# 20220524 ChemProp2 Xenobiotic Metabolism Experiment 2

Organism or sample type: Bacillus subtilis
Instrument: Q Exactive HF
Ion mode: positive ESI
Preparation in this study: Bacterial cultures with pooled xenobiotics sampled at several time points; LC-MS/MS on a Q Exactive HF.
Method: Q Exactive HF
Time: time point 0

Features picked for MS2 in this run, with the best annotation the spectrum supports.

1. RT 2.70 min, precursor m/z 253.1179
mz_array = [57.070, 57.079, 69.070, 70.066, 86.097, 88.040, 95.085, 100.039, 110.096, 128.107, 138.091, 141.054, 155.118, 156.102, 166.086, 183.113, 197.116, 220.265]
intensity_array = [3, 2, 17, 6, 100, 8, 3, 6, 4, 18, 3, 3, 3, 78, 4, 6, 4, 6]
label = ["", "", "C5H9+", "C4H8N+", "C5H12N+", "C3H6NO2+", "", "C4H6NO2+", "", "C7H14NO+", "", "", "", "C8H14NO2+ (loss of C4H3NO2)", "C9H12NO2+ (loss of C3H5NO2)", "C9H15N2O2+ (loss of C3H2O2)", "", ""]
Annotation: Ion formula C12H17N2O4+; adduct and structure open. Class: Carboxylic acids and derivatives.

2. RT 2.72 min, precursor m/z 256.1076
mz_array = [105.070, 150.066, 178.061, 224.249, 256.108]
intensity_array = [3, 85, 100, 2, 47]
label = ["", "C7H8N3O+", "C8H8N3O2+ (loss of C6H6)", "", "precursor"]
Annotation: C14H14N3O2+; most likely C14H13N3O2 as [M+H]+. No structure assigned.

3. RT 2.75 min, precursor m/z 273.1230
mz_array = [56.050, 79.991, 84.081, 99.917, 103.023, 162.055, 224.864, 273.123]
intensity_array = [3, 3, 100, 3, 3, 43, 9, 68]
label = ["", "", "C5H10N+", "", "", "C9H8NO2+", "", "precursor"]
Annotation: C15H17N2O3+; most likely C15H16N2O3 as [M+H]+. No structure assigned.
Ranked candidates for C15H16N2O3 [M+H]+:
N-(2-oxochromen-6-yl)piperidine-2-carboxamide, O=C(Nc1ccc2oc(=O)ccc2c1)C1CCCCN1 (0.26)
something else (0.74)

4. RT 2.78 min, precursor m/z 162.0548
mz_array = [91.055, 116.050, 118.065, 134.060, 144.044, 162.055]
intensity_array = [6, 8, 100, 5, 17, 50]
label = ["C7H7+ (loss of C2HNO2)", "C8H6N+ (loss of CH2O2)", "C8H8N+ (loss of CO2)", "C8H8NO+ (loss of CO)", "C9H6NO+ (loss of H2O)", "precursor"]
Annotation: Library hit: Indole-3-carboxylic acid; C9H7NO2; [M+H]+; O=C(O)c1c[nH]c2ccccc12. Compound class: Indoles and derivatives. Co-elutes with 3, which gives this ion as a fragment: possibly formed in the source.

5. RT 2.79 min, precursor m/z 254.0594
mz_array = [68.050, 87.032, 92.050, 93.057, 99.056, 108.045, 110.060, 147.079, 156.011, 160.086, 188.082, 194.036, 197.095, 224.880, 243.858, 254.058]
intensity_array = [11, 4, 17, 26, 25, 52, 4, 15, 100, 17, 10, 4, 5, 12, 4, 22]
label = ["C4H6N+", "", "C6H6N+", "C6H7N+•", "C4H7N2O+", "C6H6NO+", "C6H8NO+", "C8H9N3+•", "C6H6NO2S+ (loss of C4H6N2O)", "C9H10N3+ (loss of CH2O3S)", "C10H10N3O+ (loss of H2O2S)", "", "", "", "", "precursor"]
Annotation: C10H12N3O3S+; most likely C10H11N3O3S as [M+H]+. No structure assigned. Class: Benzene and substituted derivatives.

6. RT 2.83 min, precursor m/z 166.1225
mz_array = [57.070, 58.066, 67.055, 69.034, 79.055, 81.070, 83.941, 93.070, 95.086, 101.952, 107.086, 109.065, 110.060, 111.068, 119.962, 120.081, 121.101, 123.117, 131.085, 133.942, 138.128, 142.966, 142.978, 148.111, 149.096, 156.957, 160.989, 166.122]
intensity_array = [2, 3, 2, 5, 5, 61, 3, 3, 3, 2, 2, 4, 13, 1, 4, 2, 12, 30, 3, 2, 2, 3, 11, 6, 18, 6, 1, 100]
label = ["", "C3H8N+", "", "C4H5O+ (loss of C6H11N)", "C6H7+ (loss of C4H9NO)", "C6H9+ (loss of C4H7NO)", "", "C7H9+ (loss of C3H7NO)", "C7H11+ (loss of C3H5NO)", "", "", "C7H9O+ (loss of C3H7N)", "C6H8NO+ (loss of C4H8)", "", "", "", "C9H13+ (loss of CH3NO)", "C9H15+ (loss of HNCO)", "C10H11+ (loss of H2O + NH3)", "", "", "", "", "C10H14N+ (loss of H2O)", "C10H13O+ (loss of NH3)", "", "", "precursor"]
Annotation: Ion formula C10H16NO+; adduct and structure open.

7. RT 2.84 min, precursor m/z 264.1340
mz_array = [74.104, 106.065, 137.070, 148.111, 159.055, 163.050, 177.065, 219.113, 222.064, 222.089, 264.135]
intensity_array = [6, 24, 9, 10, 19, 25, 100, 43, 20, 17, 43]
label = ["", "C7H8N+", "", "C10H14N+", "C9H7N2O+", "C8H7N2O2+", "C9H9N2O2+ (loss of C4H9NO)", "C12H15N2O2+ (loss of CH3NO)", "", "", "precursor"]
Annotation: Ion formula probably C13H18N3O3+.

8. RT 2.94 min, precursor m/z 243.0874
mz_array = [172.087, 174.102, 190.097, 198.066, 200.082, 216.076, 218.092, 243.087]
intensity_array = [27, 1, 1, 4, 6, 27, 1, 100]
label = ["C10H10N3+ (loss of C2HNO2)", "", "", "C11H8N3O+ (loss of CH3NO)", "C11H10N3O+ (loss of HNCO)", "C11H10N3O2+ (loss of HCN)", "", "precursor"]
Annotation: [M+H]+ of lumichrome (C12H10N4O2); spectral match. Cc1cc2nc3nc(O)nc(O)c3nc2cc1C. Compound class: Organoheterocyclic compounds / Pteridines and derivatives.

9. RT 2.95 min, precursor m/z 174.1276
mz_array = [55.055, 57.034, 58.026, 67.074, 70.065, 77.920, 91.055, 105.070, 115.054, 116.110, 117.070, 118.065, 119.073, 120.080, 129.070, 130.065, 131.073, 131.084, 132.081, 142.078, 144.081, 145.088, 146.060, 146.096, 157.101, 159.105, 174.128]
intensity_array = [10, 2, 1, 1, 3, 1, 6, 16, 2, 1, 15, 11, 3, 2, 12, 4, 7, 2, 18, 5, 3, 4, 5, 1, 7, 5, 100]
label = ["C4H7+", "", "", "", "C4H8N+", "", "C7H7+ (loss of C5H9N)", "C8H9+ (loss of C4H7N)", "C9H7+ (loss of C3H9N)", "", "C9H9+ (loss of C3H7N)", "C8H8N+ (loss of C4H8)", "", "C8H10N+ (loss of C4H6)", "C10H9+ (loss of C2H7N)", "C9H8N+ (loss of C3H8)", "C9H9N+•", "", "C9H10N+ (loss of C3H6)", "C11H10+•", "C10H10N+ (loss of C2H6)", "C10H11N+•", "", "C10H12N+ (loss of C2H4)", "C12H13+ (loss of NH3)", "C11H13N+•", "precursor"]
Annotation: Ion formula C12H16N+; adduct and structure open.

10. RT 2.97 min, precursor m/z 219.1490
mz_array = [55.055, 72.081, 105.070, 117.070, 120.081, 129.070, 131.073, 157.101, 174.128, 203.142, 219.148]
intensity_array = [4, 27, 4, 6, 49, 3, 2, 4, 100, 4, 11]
label = ["", "C4H10N+", "", "C9H9+", "C8H10N+ (loss of C5H9NO)", "", "", "", "C12H16N+ (loss of CH3NO)", "", "precursor"]
Annotation: Ion formula C13H19N2O+; adduct and structure open. Class: Carboxylic acids and derivatives.
Ranked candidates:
3-benzyl-6,6-dimethylpiperazin-2-one, CC1(C)CNC(Cc2ccccc2)C(=O)N1 as [M+H]+ (0.15)
2-[(2-hydroxy-2-phenylethyl)amino]-3-methylbutanamide, CC(C)C(NCC(O)c1ccccc1)C(N)=O as [M+H-H2O]+ (0.04)
something else (0.81)

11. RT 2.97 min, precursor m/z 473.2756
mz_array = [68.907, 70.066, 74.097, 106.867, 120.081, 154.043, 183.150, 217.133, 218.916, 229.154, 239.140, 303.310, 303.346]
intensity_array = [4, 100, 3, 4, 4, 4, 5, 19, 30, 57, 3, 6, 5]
label = ["", "C4H8N+", "", "", "", "", "C10H19N2O+", "C13H17N2O+", "", "C11H21N2O3+", "", "", ""]
Annotation: C25H37N4O5+; most likely C25H36N4O5 as [M+H]+. No structure assigned. Class: Polypeptides.
Ranked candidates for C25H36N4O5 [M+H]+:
CCC(C)C(NC(=O)C1CCCN1C(=O)C(Cc1ccccc1)NC(=O)C1CCCN1)C(=O)O (in silico) (0.16)
CC(C)CC(NC(=O)C1CCCN1C(=O)C(Cc1ccccc1)NC(=O)C1CCCN1)C(=O)O (in silico) (0.05)
something else (0.79)

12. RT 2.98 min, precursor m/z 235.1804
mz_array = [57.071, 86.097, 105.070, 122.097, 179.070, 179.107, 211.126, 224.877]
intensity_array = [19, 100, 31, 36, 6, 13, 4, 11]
label = ["C4H9+", "C5H12N+", "C8H9+", "C8H12N+", "", "", "", ""]
Annotation: C14H23N2O+; most likely C14H22N2O as [M+H]+. No structure assigned. Class: Carboxylic acids and derivatives.
